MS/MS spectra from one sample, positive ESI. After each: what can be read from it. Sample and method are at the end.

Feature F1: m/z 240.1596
INTENSE [50-100%]: 98.096 [C6H12N+], 240.159 [C13H22NO3+ (precursor)]
MODERATE [10-50%]: 222.149 [C13H20NO2+ (H2O lost)]
FAINT [0-10%]: 194.154 [C12H20NO+ (CH2O2 lost)], 212.165 [C12H22NO2+ (CO lost)], 196.170 [C12H22NO+ (CO2 lost)], 208.133, 81.070, 124.112, 111.044, 205.122, 115.075, 180.138, 100.076, 176.143, 223.133, 129.055
Call: Composition C13H22NO3+; not identified further. Eluted at 6.4 min.

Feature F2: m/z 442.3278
INTENSE [50-100%]: 198.149 [C11H20NO2+], 210.149 [C12H20NO2+], 170.154 [C10H20NO+]
MODERATE [10-50%]: 442.328 [C23H44N3O5+ (precursor)], 424.317 [C23H42N3O4+ (H2O lost)], 182.154 [C11H20NO+], 337.212, 228.160 [C12H22NO3+], 100.112 [C6H14N+], 245.186 [C12H25N2O3+], 297.254 [C17H33N2O2+], 209.165 [C12H21N2O+], 128.071 [C6H10NO2+], 355.223 [C18H31N2O5+ (C5H13N lost)], 88.112 [C5H14N+]
FAINT [0-10%]: 111.044 [C6H7O2+], 227.175 [C12H23N2O2+], 336.228, 140.071 [C7H10NO2+], 314.281 [C17H36N3O2+], 85.065 [C5H9O+], 197.165, 110.060, 100.076, 83.086, 112.076, 180.138, 152.144
Call: Composition C23H44N3O5+; not identified further. Eluted at 6.4 min.

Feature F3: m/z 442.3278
INTENSE [50-100%]: 210.149 [C12H20NO2+], 184.133 [C10H18NO2+]
MODERATE [10-50%]: 442.329 [C23H44N3O5+ (precursor)], 198.149 [C11H20NO2+], 156.138 [C9H18NO+], 100.112 [C6H14N+], 170.154 [C10H20NO+], 182.154 [C11H20NO+], 407.170, 337.212, 259.202 [C13H27N2O3+], 424.318 [C23H42N3O4+ (H2O lost)], 228.160 [C12H22NO3+], 369.239 [C19H33N2O5+ (C4H11N lost)], 361.165, 410.302 [C22H40N3O4+ (CH4O lost)], 389.197, 407.209, 209.165 [C12H21N2O+], 128.071 [C6H10NO2+], 111.044 [C6H7O2+], 242.176 [C13H24NO3+], 389.159, 343.191, 361.203
FAINT [0-10%]: 227.176 [C12H23N2O2+], 379.175, 283.238 [C16H31N2O2+], 425.176, 371.186, 347.149, 85.065 [C5H9O+], 343.154, 315.159, 245.186 [C12H25N2O3+], 393.153
Call: C23H44N3O5+; most likely C23H43N3O5 as [M+H]+. No structure assigned. Eluted at 6.6 min.

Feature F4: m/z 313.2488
INTENSE [50-100%]: 198.149 [C11H20NO2+]
MODERATE [10-50%]: 226.144 [C12H20NO3+ (C5H13N lost)], 170.154 [C10H20NO+], 98.096 [C6H12N+], 313.249 [C17H33N2O3+ (precursor)]
FAINT [0-10%]: 116.107 [C6H14NO+], 81.070 [C6H9+], 88.112 [C5H14N+], 99.080 [C6H11O+], 295.238, 85.065, 225.160
Call: C17H33N2O3+; most likely C17H32N2O3 as [M+H]+. No structure assigned. Eluted at 6.5 min.
Possible structures for C17H32N2O3 [M+H]+ (probability): CCCCCNC(=O)CCCCC(=O)NCCCCCC=O (in silico), p=0.11; not listed, p=0.89

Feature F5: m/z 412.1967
INTENSE [50-100%]: 377.160 [C20H25O7+ (H2O + NH3 lost)], 395.171 [C20H27O8+ (NH3 lost)], 331.155 [C19H23O5+ (CH7NO3 lost)]
MODERATE [10-50%]: 349.166, 359.187, 377.199, 359.149 [C20H23O6+ (2 H2O + NH3 lost)], 313.145, 331.192, 285.150, 363.145, 317.140, 313.181, 303.160 [C18H23O4+], 341.176, 335.150, 271.134, 395.210, 299.129, 257.155 [C17H21O2+], 317.176, 243.138 [C16H19O2+], 114.091, 289.144 [C17H21O4+], 299.165, 121.101 [C9H13+], 109.065 [C7H9O+], 171.117 [C13H15+], 285.186 [C19H25O2+], 203.107 [C13H15O2+], 107.086 [C8H11+], 159.117 [C12H15+], 133.101 [C10H13+], 287.165 [C18H23O3+], 341.139 [C20H21O5+ (H9NO3 lost)], 145.101 [C11H13+]
Call: C20H30NO8+; most likely C20H26O8 as [M+NH4]+. No structure assigned. Eluted at 6.7 min.

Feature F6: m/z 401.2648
INTENSE [50-100%]: 210.149 [C12H20NO2+]
MODERATE [10-50%]: 100.112 [C6H14N+], 369.238 [C19H33N2O5+ (CH4O lost)], 182.154 [C11H20NO+], 242.175 [C13H24NO3+], 337.212 [C18H29N2O4+ (C2H8O2 lost)], 401.265 [C20H37N2O6+ (precursor)], 228.160 [C12H22NO3+], 111.044 [C6H7O2+], 259.202 [C13H27N2O3+], 128.071 [C6H10NO2+]
FAINT [0-10%]: 227.175 [C12H23N2O2+], 140.071 [C7H10NO2+], 209.165, 143.070, 115.075, 83.086, 100.076, 192.138
Call: C20H37N2O6+; most likely C20H36N2O6 as [M+H]+. No structure assigned. Eluted at 6.4 min.
Possible structures for C20H36N2O6 [M+H]+ (probability): COC(=O)CCCCC(=O)NCCCCCCNC(=O)CCCCC(=O)OC, p=0.24; O=C(O)CCCCCC(=O)NCCCCCCNC(=O)CCCCCC(=O)O, p=0.03; not listed, p=0.73

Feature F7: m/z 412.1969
INTENSE [50-100%]: 377.161 [C20H25O7+ (H2O + NH3 lost)], 395.171 [C20H27O8+ (NH3 lost)], 331.155 [C19H23O5+ (CH7NO3 lost)], 359.150 [C20H23O6+ (2 H2O + NH3 lost)], 349.166
MODERATE [10-50%]: 114.091, 359.187, 98.097, 377.199, 313.145, 285.150 [C18H21O3+], 210.149 [C12H20NO2+], 303.160 [C18H23O4+], 317.140, 313.181, 331.192, 335.150 [C18H23O6+ (C2H7NO2 lost)], 341.176, 363.145, 271.134, 243.138 [C16H19O2+], 257.155 [C17H21O2+], 299.129, 341.139 [C20H21O5+ (H9NO3 lost)], 229.123 [C15H17O2+], 289.144 [C17H21O4+], 100.112, 107.086 [C8H11+], 287.165 [C18H23O3+], 299.166, 257.118, 317.176, 395.210, 171.117 [C13H15+], 81.070 [C6H9+], 121.101 [C9H13+]
Call: Composition C20H30NO8+; not identified further. Eluted at 6.5 min.

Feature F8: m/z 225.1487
INTENSE [50-100%]: 121.101 [C9H13+]
MODERATE [10-50%]: 207.138 [C13H19O2+ (H2O lost)], 225.148 [C13H21O3+ (precursor)], 97.065 [C6H9O+], 161.133 [C12H17+ (CH2O2 + H2O lost)], 109.101 [C8H13+], 149.096 [C10H13O+ (C3H8O2 lost)]
FAINT [0-10%]: 179.143 [C12H19O+ (CH2O2 lost)], 107.086 [C8H11+], 119.086 [C9H11+], 95.086 [C7H11+], 109.065 [C7H9O+], 123.080 [C8H11O+], 105.070 [C8H9+], 189.127 [C13H17O+ (2 H2O lost)], 147.117 [C11H15+ (C2H6O3 lost)], 151.075 [C9H11O2+ (C4H10O lost)], 81.070 [C6H9+], 165.127 [C11H17O+ (C2H4O2 lost)], 123.117, 95.049, 85.065, 99.044, 111.080, 165.091, 93.070, 133.101, 137.096, 167.107, 83.049, 137.133, 179.107
Call: C13H21O3+; most likely C13H20O3 as [M+H]+. No structure assigned. Eluted at 6.7 min.

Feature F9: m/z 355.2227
INTENSE [50-100%]: 210.149 [C12H20NO2+]
MODERATE [10-50%]: 182.154 [C11H20NO+], 337.212 [C18H29N2O4+ (H2O lost)], 228.160 [C12H22NO3+], 128.071 [C6H10NO2+], 100.112 [C6H14N+], 111.044 [C6H7O2+]
FAINT [0-10%]: 198.149 [C11H20NO2+], 140.071 [C7H10NO2+], 320.157, 100.076 [C5H10NO+], 338.167, 355.226 [C18H31N2O5+ (precursor)], 227.176 [C12H23N2O2+], 83.086 [C6H11+], 170.154 [C10H20NO+], 320.194, 112.076, 147.117, 337.167, 319.154, 196.133, 291.160, 107.086, 81.070, 123.080, 109.065, 292.162, 85.065, 97.065, 231.138, 273.149, 211.151, 126.091, 173.132, 323.196
Call: Composition C18H31N2O5+; not identified further. Eluted at 6.6 min.

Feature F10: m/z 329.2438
INTENSE [50-100%]: 184.133 [C10H18NO2+], 156.138 [C9H18NO+], 114.091 [C6H12NO+]
MODERATE [10-50%]: 329.246 [C17H33N2O4+ (precursor)], 256.154 [C13H22NO4+ (C4H11N lost)], 224.128, 198.149 [C11H20NO2+], 96.081 [C6H10N+], 129.091 [C7H13O2+], 206.118, 170.154 [C10H20NO+]
FAINT [0-10%]: 228.160 [C12H22NO3+], 85.065 [C5H9O+], 146.118 [C7H16NO2+], 178.123 [C11H16NO+], 180.138, 311.236, 97.065, 88.112, 242.139, 166.122, 183.150
Call: C17H33N2O4+; most likely C17H32N2O4 as [M+H]+. No structure assigned. Class: Fatty Acyls. Eluted at 6.5 min.
Possible structures for C17H32N2O4 [M+H]+ (probability): CCCCNC(=O)CCCCC(=O)NCCCCCC(=O)OC (in silico), p=0.13; not listed, p=0.87

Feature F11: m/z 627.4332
INTENSE [50-100%]: 210.149 [C12H20NO2+]
MODERATE [10-50%]: 627.433 [C32H59N4O8+ (precursor)], 182.154 [C11H20NO+], 100.112 [C6H14N+], 369.239 [C19H33N2O5+], 242.175 [C13H24NO3+], 337.212 [C18H29N2O4+], 228.160 [C12H22NO3+], 209.165 [C12H21N2O+], 259.202 [C13H27N2O3+], 128.071 [C6H10NO2+]
FAINT [0-10%]: 595.407 [C31H55N4O7+ (CH4O lost)], 111.044 [C6H7O2+], 468.344 [C25H46N3O5+], 227.175 [C12H23N2O2+], 336.228 [C18H30N3O3+], 467.359, 140.071 [C7H10NO2+], 609.421, 485.370, 368.255, 83.086, 100.076, 436.317
Call: C32H59N4O8+; most likely C32H58N4O8 as [M+H]+. No structure assigned. Class: Fatty Acyls. Eluted at 6.7 min.

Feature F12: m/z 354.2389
INTENSE [50-100%]: 210.149 [C12H20NO2+]
MODERATE [10-50%]: 182.154 [C11H20NO+], 337.165, 319.154, 337.212 [C18H29N2O4+ (NH3 lost)], 128.071 [C6H10NO2+], 354.240 [C18H32N3O4+ (precursor)], 101.060 [C5H9O2+], 291.159, 227.176 [C12H23N2O2+], 273.149, 100.112 [C6H14N+], 111.044 [C6H7O2+], 301.144
FAINT [0-10%]: 209.165 [C12H21N2O+], 245.154 [C16H21O2+], 100.076 [C5H10NO+], 140.071 [C7H10NO2+], 255.138, 336.228 [C18H30N3O3+ (H2O lost)], 337.128, 301.180, 228.160 [C12H22NO3+], 87.044 [C4H7O2+], 291.123, 231.138 [C15H19O2+], 319.191, 259.133, 263.128, 277.144, 227.143, 83.086, 319.118, 245.117, 217.122, 112.076
Call: Composition C18H32N3O4+; not identified further. Eluted at 6.5 min.

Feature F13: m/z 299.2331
INTENSE [50-100%]: 198.149 [C11H20NO2+]
MODERATE [10-50%]: 170.154 [C10H20NO+], 215.175 [C11H23N2O2+ (C5H8O lost)], 85.065 [C5H9O+]
FAINT [0-10%]: 128.071 [C6H10NO2+], 88.112 [C5H14N+]
Call: C16H31N2O3+; most likely C16H30N2O3 as [M+H]+. No structure assigned. Eluted at 6.5 min.

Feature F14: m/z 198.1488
INTENSE [50-100%]: 170.154 [C10H20NO+ (CO lost)]
MODERATE [10-50%]: 88.112 [C5H14N+], 198.149 [C11H20NO2+ (precursor)], 89.115
FAINT [0-10%]: 85.065 [C5H9O+], 152.143 [C10H18N+ (CH2O2 lost)], 82.065 [C5H8N+], 180.138, 110.060, 100.076
Call: Composition C11H20NO2+; not identified further. May be an in-source fragment. Co-elutes with F10, which gives this ion as a fragment: possibly formed in the source. Eluted at 6.5 min.

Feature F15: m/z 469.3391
INTENSE [50-100%]: 210.149 [C12H20NO2+], 198.149 [C11H20NO2+], 170.154 [C10H20NO+]
MODERATE [10-50%]: 469.339 [C24H45N4O5+ (precursor)], 182.154 [C11H20NO+], 272.197 [C13H26N3O3+], 337.213 [C18H29N2O4+], 100.112 [C6H14N+], 128.071 [C6H10NO2+], 424.318 [C23H42N3O4+ (CH3NO lost)], 209.165 [C12H21N2O+], 382.234 [C19H32N3O5+ (C5H13N lost)], 255.171 [C13H23N2O3+], 297.254 [C17H33N2O2+], 354.239 [C18H32N3O4+], 88.112 [C5H14N+]
FAINT [0-10%]: 111.044 [C6H7O2+], 228.160 [C12H22NO3+], 85.065 [C5H9O+], 227.176 [C12H23N2O2+], 336.228 [C18H30N3O3+], 420.286 [C23H38N3O4+ (CH7NO lost)], 114.091 [C6H12NO+], 140.071 [C7H10NO2+], 100.076 [C5H10NO+], 314.281 [C17H36N3O2+], 451.329 [C24H43N4O4+ (H2O lost)], 293.222 [C17H29N2O2+], 110.060, 437.313, 83.086, 197.165, 296.270, 244.202, 180.138, 223.146
Call: C24H45N4O5+; most likely C24H44N4O5 as [M+H]+. No structure assigned. Eluted at 6.5 min.

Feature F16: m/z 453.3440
INTENSE [50-100%]: 210.149 [C12H20NO2+]
MODERATE [10-50%]: 354.239 [C18H32N3O4+ (C6H13N lost)], 337.212 [C18H29N2O4+], 182.154 [C11H20NO+], 227.176 [C12H23N2O2+], 100.112 [C6H14N+], 128.071 [C6H10NO2+], 235.957, 453.345 [C24H45N4O4+ (precursor)], 209.165 [C12H21N2O+]
FAINT [0-10%]: 236.960, 336.229 [C18H30N3O3+], 111.044 [C6H7O2+], 435.105, 228.160 [C12H22NO3+], 306.035, 308.041, 307.038, 140.071 [C7H10NO2+], 100.076 [C5H10NO+], 237.962, 435.334, 326.280, 83.086, 114.092, 147.117, 244.202, 112.076, 436.319, 98.096, 418.198, 109.065, 97.065
Call: C24H45N4O4+; most likely C24H44N4O4 as [M+H]+. No structure assigned. Class: Lactams. Eluted at 6.5 min.
Possible structures for C24H44N4O4 [M+H]+ (probability): O=C1CCCCC(=O)NCCCCCCNC(=O)CCCCC(=O)NCCCCCCN1, p=0.16; not listed, p=0.84

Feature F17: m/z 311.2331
INTENSE [50-100%]: 198.149 [C11H20NO2+], 311.233 [C17H31N2O3+ (precursor)]
MODERATE [10-50%]: 170.154 [C10H20NO+], 224.128 [C12H18NO3+ (C5H13N lost)], 79.054 [C6H7+]
FAINT [0-10%]: 114.091 [C6H12NO+], 97.065 [C6H9O+], 88.112 [C5H14N+], 96.081 [C6H10N+], 128.071 [C6H10NO2+], 85.065 [C5H9O+], 101.060 [C5H9O2+], 196.133 [C11H18NO2+], 293.139, 119.086 [C9H11+], 247.133, 137.096 [C9H13O+], 123.081 [C8H11O+], 121.101, 165.091, 233.117, 111.044, 95.086, 187.112, 275.128, 159.117, 109.065, 105.070, 107.086, 219.138, 205.122, 147.081, 95.049, 145.101, 133.101, 293.175
Call: Composition C17H31N2O3+; not identified further. Eluted at 6.6 min.

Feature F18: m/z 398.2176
INTENSE [50-100%]: 363.180 [C20H27O6+ (H2O + NH3 lost)], 317.175 [C19H25O4+ (CH7NO3 lost)], 345.170 [C20H25O5+ (2 H2O + NH3 lost)]
MODERATE [10-50%]: 381.191 [C20H29O7+ (NH3 lost)], 363.142, 299.164 [C19H23O3+ (CH9NO4 lost)], 335.148 [C18H23O6+ (C2H9NO lost)], 271.169 [C18H23O2+], 261.112, 381.153, 317.138 [C18H21O5+ (C2H11NO2 lost)], 255.174 [C18H23O+], 321.170 [C18H25O5+ (C2H7NO2 lost)], 253.159 [C18H21O+], 273.185 [C18H25O2+], 257.154 [C17H21O2+], 335.186 [C19H27O5+ (CH5NO2 lost)], 217.122 [C14H17O2+], 327.159 [C20H23O4+ (H9NO3 lost)], 101.060 [C5H9O2+], 303.159 [C18H23O4+ (C2H9NO3 lost)], 231.138 [C15H19O2+], 345.132
FAINT [0-10%]: 289.143 [C17H21O4+], 215.107 [C14H15O2+], 285.149 [C18H21O3+], 243.138, 173.096 [C12H13O+], 233.117 [C14H17O3+], 213.128 [C15H17O+], 289.179 [C18H25O3+], 281.154 [C19H21O2+], 271.133 [C17H19O3+], 229.123, 225.164 [C17H21+], 259.133
Call: C20H32NO7+; most likely C20H28O7 as [M+NH4]+. No structure assigned. Eluted at 6.6 min.

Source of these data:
Source given for the study: environmental samples
MS platform: Q Exactive
Study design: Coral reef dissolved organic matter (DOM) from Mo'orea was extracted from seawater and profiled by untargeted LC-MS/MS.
Method: Q Exactive LC-MS/MS, PPL extract
Material: seawater DOM (PPL extract)
Setting: coral reef, Mo'orea
Data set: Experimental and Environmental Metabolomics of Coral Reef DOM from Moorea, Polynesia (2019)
